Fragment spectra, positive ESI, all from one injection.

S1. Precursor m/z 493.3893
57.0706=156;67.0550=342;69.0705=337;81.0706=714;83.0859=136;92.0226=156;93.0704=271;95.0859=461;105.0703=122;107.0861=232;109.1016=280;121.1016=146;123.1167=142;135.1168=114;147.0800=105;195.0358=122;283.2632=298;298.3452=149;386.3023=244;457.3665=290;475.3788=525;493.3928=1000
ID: Ion C30H53O5+, likely [M+H]+ of C30H52O5; structure open. Observed at 335 s.
Fragment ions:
- 57.0706: C4H9+
- 67.0550: C5H7+
- 69.0705: C5H9+
- 81.0706: C6H9+
- 83.0859: C6H11+
- 93.0704: C7H9+
- 95.0859: C7H11+
- 105.0703: C8H9+
- 107.0861: C8H11+
- 109.1016: C8H13+
- 121.1016: C9H13+
- 123.1167: C9H15+
- 135.1168: C10H15+
- 147.0800: C10H11O+
- 283.2632: C18H35O2+
- 475.3788: C30H51O4+ (H2O lost)
- 493.3928: precursor

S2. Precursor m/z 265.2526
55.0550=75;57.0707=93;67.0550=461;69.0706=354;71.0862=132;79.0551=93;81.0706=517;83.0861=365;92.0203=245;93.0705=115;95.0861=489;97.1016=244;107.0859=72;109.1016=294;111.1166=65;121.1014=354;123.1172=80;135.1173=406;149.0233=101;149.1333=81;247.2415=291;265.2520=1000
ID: Ion formula C18H33O+; adduct and structure open. Observed at 336 s.
Fragment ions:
- 55.0550: C4H7+
- 57.0707: C4H9+
- 67.0550: C5H7+
- 69.0706: C5H9+
- 71.0862: C5H11+
- 79.0551: C6H7+
- 81.0706: C6H9+
- 83.0861: C6H11+
- 93.0705: C7H9+
- 95.0861: C7H11+
- 97.1016: C7H13+
- 107.0859: C8H11+
- 109.1016: C8H13+
- 111.1166: C8H15+
- 121.1014: C9H13+
- 123.1172: C9H15+
- 135.1173: C10H15+
- 149.1333: C11H17+
- 265.2520: precursor

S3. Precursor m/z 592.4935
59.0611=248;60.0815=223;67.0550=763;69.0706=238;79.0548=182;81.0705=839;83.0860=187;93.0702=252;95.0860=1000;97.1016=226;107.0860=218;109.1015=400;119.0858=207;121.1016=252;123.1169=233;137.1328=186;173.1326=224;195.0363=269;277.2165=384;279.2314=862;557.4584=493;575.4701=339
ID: Ion formula C36H66NO5+; adduct and structure open. Observed at 370 s.
Fragment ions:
- 67.0550: C5H7+
- 69.0706: C5H9+
- 79.0548: C6H7+
- 81.0705: C6H9+
- 83.0860: C6H11+
- 93.0702: C7H9+
- 95.0860: C7H11+
- 97.1016: C7H13+
- 107.0860: C8H11+
- 109.1015: C8H13+
- 119.0858: C9H11+
- 121.1016: C9H13+
- 123.1169: C9H15+
- 137.1328: C10H17+
- 173.1326: C13H17+
- 277.2165: C18H29O2+
- 557.4584: C36H61O4+ (H2O + NH3 lost)
- 575.4701: C36H63O5+ (NH3 lost)

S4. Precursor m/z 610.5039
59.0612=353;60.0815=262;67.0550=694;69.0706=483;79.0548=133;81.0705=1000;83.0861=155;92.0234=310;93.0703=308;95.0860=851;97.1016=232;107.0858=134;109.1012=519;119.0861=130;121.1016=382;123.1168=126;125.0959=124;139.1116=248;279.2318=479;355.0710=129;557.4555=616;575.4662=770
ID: Ion formula C36H68NO6+; adduct and structure open. Observed at 392 s.
Fragment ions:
- 67.0550: C5H7+
- 69.0706: C5H9+
- 79.0548: C6H7+
- 81.0705: C6H9+
- 83.0861: C6H11+
- 93.0703: C7H9+
- 95.0860: C7H11+
- 97.1016: C7H13+
- 107.0858: C8H11+
- 109.1012: C8H13+
- 119.0861: C9H11+
- 121.1016: C9H13+
- 123.1168: C9H15+
- 125.0959: C8H13O+
- 139.1116: C9H15O+

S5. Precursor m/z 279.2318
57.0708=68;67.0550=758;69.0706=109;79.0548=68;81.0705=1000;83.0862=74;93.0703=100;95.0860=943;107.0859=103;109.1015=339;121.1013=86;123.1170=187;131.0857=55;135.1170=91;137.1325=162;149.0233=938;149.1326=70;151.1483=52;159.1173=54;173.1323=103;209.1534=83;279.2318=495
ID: Ion formula C18H31O2+; adduct and structure open. Observed at 421 s.
Fragment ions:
- 57.0708: C4H9+
- 67.0550: C5H7+
- 69.0706: C5H9+
- 79.0548: C6H7+
- 81.0705: C6H9+
- 83.0862: C6H11+
- 93.0703: C7H9+
- 95.0860: C7H11+
- 107.0859: C8H11+
- 109.1015: C8H13+
- 121.1013: C9H13+
- 123.1170: C9H15+
- 131.0857: C10H11+
- 135.1170: C10H15+
- 137.1325: C10H17+
- 149.1326: C11H17+
- 151.1483: C11H19+
- 209.1534: C13H21O2+ (C5H10 lost)
- 279.2318: precursor

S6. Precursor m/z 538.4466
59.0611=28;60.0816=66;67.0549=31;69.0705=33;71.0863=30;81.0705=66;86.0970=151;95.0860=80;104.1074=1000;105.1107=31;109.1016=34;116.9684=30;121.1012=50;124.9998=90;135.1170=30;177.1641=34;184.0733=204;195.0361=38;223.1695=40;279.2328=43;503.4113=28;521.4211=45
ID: The ion is best explained as C32H60NO5+. Observed at 432 s.
Fragment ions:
- 81.0705: C6H9+
- 95.0860: C7H11+
- 121.1012: C9H13+
- 184.0733: C9H12O4+•
- 279.2328: C18H31O2+
- 521.4211: C32H57O5+ (NH3 lost)

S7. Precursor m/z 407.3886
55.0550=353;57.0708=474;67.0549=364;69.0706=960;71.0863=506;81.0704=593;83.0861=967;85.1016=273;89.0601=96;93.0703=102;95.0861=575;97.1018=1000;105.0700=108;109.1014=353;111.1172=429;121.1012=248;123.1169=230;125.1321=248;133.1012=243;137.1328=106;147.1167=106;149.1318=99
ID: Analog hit: FA 22:1 | [M+H]+ | delta +68.0626 | +C5H8. (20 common, 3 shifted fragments) So [M+H]+ of C27H50O2. The scaffold is a hypothesis. Observed at 437 s.
Fragment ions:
- 55.0550: C4H7+
- 57.0708: C4H9+
- 67.0549: C5H7+
- 69.0706: C5H9+
- 71.0863: C5H11+
- 81.0704: C6H9+
- 83.0861: C6H11+
- 85.1016: C6H13+
- 93.0703: C7H9+
- 95.0861: C7H11+
- 97.1018: C7H13+
- 109.1014: C8H13+
- 111.1172: C8H15+
- 121.1012: C9H13+
- 123.1169: C9H15+
- 125.1321: C9H17+
- 137.1328: C10H17+
- 147.1167: C11H15+

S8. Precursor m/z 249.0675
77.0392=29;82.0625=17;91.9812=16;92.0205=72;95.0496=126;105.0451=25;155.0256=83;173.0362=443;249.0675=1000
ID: Ion C13H14O3P+, likely [M+H]+ of C13H13O3P; structure open. Likely class: Benzene and substituted derivatives. Observed at 454 s.
Possible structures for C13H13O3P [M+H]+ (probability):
- [methyl(phenoxy)phosphoryl]oxybenzene, CP(=O)(Oc1ccccc1)Oc1ccccc1 (0.43)
- other (0.57)
Fragment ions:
- 77.0392: C6H5+
- 173.0362: C7H10O3P+ (C6H4 lost)
- 249.0675: precursor

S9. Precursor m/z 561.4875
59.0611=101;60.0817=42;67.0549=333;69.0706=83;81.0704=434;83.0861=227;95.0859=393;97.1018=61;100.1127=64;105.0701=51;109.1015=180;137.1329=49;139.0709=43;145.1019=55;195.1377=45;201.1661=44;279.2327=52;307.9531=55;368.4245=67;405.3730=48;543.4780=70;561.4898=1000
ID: Ion formula C36H65O4+; adduct and structure open. Observed at 511 s.
Fragment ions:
- 67.0549: C5H7+
- 69.0706: C5H9+
- 81.0704: C6H9+
- 83.0861: C6H11+
- 95.0859: C7H11+
- 97.1018: C7H13+
- 105.0701: C8H9+
- 109.1015: C8H13+
- 137.1329: C10H17+
- 145.1019: C11H13+
- 195.1377: C12H19O2+
- 279.2327: C18H31O2+
- 405.3730: C27H49O2+
- 543.4780: C36H63O3+ (H2O lost)
- 561.4898: precursor

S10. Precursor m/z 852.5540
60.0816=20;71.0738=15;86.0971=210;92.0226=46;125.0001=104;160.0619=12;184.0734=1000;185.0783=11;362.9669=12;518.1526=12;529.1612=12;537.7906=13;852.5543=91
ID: Lipid: PC 42:11 (C50H78NO8P, [M+H]+). Observed at 554 s.
Fragment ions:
- 86.0971: C5H12N+
- 125.0001: C2H6O4P+
- 184.0734: C5H15NO4P+
- 852.5543: precursor

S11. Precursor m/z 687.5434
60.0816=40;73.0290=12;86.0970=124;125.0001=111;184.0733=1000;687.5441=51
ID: Fragments are those of a sphingomyelin. Mass fits SM 33:2;O2, C38H75N2O6P, as [M+H]+. Observed at 588 s.
Fragment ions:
- 86.0970: C5H12N+
- 125.0001: C2H6O4P+
- 184.0733: C5H15NO4P+
- 687.5441: precursor

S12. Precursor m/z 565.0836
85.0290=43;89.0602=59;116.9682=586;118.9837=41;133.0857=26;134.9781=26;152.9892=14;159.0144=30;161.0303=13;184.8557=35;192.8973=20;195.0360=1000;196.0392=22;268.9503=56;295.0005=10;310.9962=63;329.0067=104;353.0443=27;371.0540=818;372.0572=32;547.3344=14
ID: No confident match or formula. Observed at 632 s.

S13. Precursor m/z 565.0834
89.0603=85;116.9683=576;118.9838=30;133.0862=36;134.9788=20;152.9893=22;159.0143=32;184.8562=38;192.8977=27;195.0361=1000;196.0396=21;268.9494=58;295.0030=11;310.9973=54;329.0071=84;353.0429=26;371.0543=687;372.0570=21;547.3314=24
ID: No confident match or formula. Observed at 658 s.

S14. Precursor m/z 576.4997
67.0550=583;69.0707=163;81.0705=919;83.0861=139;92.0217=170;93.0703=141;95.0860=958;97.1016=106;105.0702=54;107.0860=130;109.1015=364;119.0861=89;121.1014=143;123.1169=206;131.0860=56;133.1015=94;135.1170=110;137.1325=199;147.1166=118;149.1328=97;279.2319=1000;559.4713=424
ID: Ion C36H66NO4+, likely [M+NH4]+ of C36H62O4; structure open. Observed at 704 s.
Possible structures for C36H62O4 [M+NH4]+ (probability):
- CCCCCC=CCC=CCCCCCCCC(=O)OC(C=CC=CCCCCCCCC(=O)O)CCCCC (0.07)
- CCCCCC=CCC=CCCCCCCCC(=O)OC(CCCCCCC=CCC=CCCCCC)C(=O)O (0.06)
- other (0.87)
Fragment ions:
- 67.0550: C5H7+
- 69.0707: C5H9+
- 81.0705: C6H9+
- 83.0861: C6H11+
- 93.0703: C7H9+
- 95.0860: C7H11+
- 97.1016: C7H13+
- 105.0702: C8H9+
- 107.0860: C8H11+
- 109.1015: C8H13+
- 119.0861: C9H11+
- 121.1014: C9H13+
- 123.1169: C9H15+
- 131.0860: C10H11+
- 133.1015: C10H13+
- 135.1170: C10H15+
- 137.1325: C10H17+
- 147.1166: C11H15+
- 149.1328: C11H17+
- 279.2319: C18H31O2+

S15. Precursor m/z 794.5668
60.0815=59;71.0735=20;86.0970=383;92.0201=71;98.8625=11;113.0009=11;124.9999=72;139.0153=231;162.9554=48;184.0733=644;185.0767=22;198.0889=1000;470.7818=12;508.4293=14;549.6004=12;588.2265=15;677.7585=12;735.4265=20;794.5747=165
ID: Ion formula C45H81NO8P+; adduct and structure open. Likely class: Glycerophospholipids. Observed at 720 s.
Fragment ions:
- 60.0815: C3H10N+
- 86.0970: C5H12N+
- 124.9999: C2H6O4P+
- 139.0153: C3H8O4P+
- 184.0733: C5H15NO4P+
- 198.0889: C6H17NO4P+
- 794.5747: precursor

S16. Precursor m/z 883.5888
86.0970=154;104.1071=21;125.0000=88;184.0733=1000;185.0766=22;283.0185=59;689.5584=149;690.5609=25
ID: Unassigned. Observed at 727 s.

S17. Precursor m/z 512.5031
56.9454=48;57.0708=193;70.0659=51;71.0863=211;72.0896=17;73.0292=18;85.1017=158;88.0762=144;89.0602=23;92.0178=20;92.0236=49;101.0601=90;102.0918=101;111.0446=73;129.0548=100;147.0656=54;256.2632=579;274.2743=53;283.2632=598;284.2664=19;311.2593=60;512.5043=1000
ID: Ion formula C32H66NO3+; adduct and structure open. Observed at 731 s.
Fragment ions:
- 57.0708: C4H9+
- 71.0863: C5H11+
- 85.1017: C6H13+
- 101.0601: C5H9O2+
- 111.0446: C6H7O2+
- 129.0548: C6H9O3+
- 274.2743: C16H36NO2+
- 283.2632: C18H35O2+
- 512.5043: precursor

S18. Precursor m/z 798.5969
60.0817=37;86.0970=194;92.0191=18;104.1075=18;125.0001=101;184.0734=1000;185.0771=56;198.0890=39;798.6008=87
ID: Ion formula probably C45H85NO8P+. Observed at 813 s.
Fragment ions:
- 86.0970: C5H12N+
- 125.0001: C2H6O4P+
- 184.0734: C5H15NO4P+
- 798.6008: precursor

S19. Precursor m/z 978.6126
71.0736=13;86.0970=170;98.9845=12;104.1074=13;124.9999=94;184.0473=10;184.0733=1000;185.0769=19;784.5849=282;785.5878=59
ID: No confident match or formula. Observed at 862 s.

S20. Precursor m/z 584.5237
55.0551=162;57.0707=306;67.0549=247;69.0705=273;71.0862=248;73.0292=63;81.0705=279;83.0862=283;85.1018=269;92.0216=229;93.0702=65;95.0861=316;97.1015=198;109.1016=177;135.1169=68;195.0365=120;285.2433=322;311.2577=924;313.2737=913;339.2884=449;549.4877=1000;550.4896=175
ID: Level 3: DG 32:1 | C35H66O5 | [M+NH4]+. Observed at 925 s.
Fragment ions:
- 55.0551: C4H7+
- 57.0707: C4H9+
- 67.0549: C5H7+
- 69.0705: C5H9+
- 71.0862: C5H11+
- 73.0292: C3H5O2+
- 81.0705: C6H9+
- 83.0862: C6H11+
- 85.1018: C6H13+
- 93.0702: C7H9+
- 95.0861: C7H11+
- 97.1015: C7H13+
- 109.1016: C8H13+
- 135.1169: C10H15+
- 285.2433: C17H33O3+

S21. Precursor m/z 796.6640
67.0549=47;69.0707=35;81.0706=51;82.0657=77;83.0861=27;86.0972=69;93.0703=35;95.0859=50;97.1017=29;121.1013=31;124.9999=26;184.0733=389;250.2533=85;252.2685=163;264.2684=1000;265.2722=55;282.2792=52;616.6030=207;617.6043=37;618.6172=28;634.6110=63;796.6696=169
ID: Fragments are those of a hexosylceramide. Mass fits HexCer 18:1;O2/23:1, C47H89NO8, as [M+H]+. Observed at 973 s.
Fragment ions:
- 67.0549: C5H7+
- 81.0706: C6H9+
- 82.0657: C5H8N+
- 95.0859: C7H11+
- 250.2533: C17H32N+
- 252.2685: C17H34N+
- 282.2792: C18H36NO+
- 616.6030: C41H78NO2+
- 796.6696: precursor

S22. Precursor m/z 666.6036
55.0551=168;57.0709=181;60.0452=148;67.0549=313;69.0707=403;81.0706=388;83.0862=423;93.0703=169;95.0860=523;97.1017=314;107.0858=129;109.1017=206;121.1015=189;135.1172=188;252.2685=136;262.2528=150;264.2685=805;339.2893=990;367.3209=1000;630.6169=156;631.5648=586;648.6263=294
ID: Ion formula C41H80NO5+; adduct and structure open. Observed at 989 s.
Fragment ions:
- 55.0551: C4H7+
- 57.0709: C4H9+
- 67.0549: C5H7+
- 69.0707: C5H9+
- 81.0706: C6H9+
- 83.0862: C6H11+
- 93.0703: C7H9+
- 95.0860: C7H11+
- 97.1017: C7H13+
- 107.0858: C8H11+
- 109.1017: C8H13+
- 121.1015: C9H13+
- 135.1172: C10H15+
- 367.3209: C23H43O3+

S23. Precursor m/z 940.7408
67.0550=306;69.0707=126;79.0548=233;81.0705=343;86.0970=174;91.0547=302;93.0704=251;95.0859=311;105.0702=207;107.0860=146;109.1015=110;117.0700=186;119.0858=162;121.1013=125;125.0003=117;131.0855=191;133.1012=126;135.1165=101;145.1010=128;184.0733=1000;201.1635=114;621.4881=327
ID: Level 4: C61H98NO6+. Observed at 1032 s.
Fragment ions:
- 67.0550: C5H7+
- 69.0707: C5H9+
- 79.0548: C6H7+
- 81.0705: C6H9+
- 86.0970: C5H12N+
- 91.0547: C7H7+
- 93.0704: C7H9+
- 95.0859: C7H11+
- 105.0702: C8H9+
- 107.0860: C8H11+
- 109.1015: C8H13+
- 117.0700: C9H9+
- 119.0858: C9H11+
- 121.1013: C9H13+
- 131.0855: C10H11+
- 133.1012: C10H13+
- 135.1165: C10H15+
- 145.1010: C11H13+
- 184.0733: C9H12O4+•
- 621.4881: C41H65O4+

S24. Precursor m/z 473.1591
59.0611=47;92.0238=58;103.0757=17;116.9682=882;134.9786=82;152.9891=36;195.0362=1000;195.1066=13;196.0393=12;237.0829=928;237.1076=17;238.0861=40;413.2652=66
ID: Not annotated. Observed at 1036 s.

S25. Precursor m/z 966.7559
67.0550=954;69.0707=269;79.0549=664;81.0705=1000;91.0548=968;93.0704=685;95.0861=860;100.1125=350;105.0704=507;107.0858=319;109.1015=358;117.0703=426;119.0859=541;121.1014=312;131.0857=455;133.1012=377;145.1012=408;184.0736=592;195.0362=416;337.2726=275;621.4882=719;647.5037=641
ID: The ion is best explained as C63H100NO6+. Observed at 1039 s.
Fragment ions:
- 67.0550: C5H7+
- 69.0707: C5H9+
- 79.0549: C6H7+
- 81.0705: C6H9+
- 91.0548: C7H7+
- 93.0704: C7H9+
- 95.0861: C7H11+
- 100.1125: C6H14N+
- 105.0704: C8H9+
- 107.0858: C8H11+
- 109.1015: C8H13+
- 117.0703: C9H9+
- 119.0859: C9H11+
- 121.1014: C9H13+
- 131.0857: C10H11+
- 133.1012: C10H13+
- 145.1012: C11H13+
- 184.0736: C9H12O4+•
- 621.4882: C41H65O4+
- 647.5037: C43H67O4+

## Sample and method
Sample origin: Homo sapiens
MS platform: Q-Exactive MS
Study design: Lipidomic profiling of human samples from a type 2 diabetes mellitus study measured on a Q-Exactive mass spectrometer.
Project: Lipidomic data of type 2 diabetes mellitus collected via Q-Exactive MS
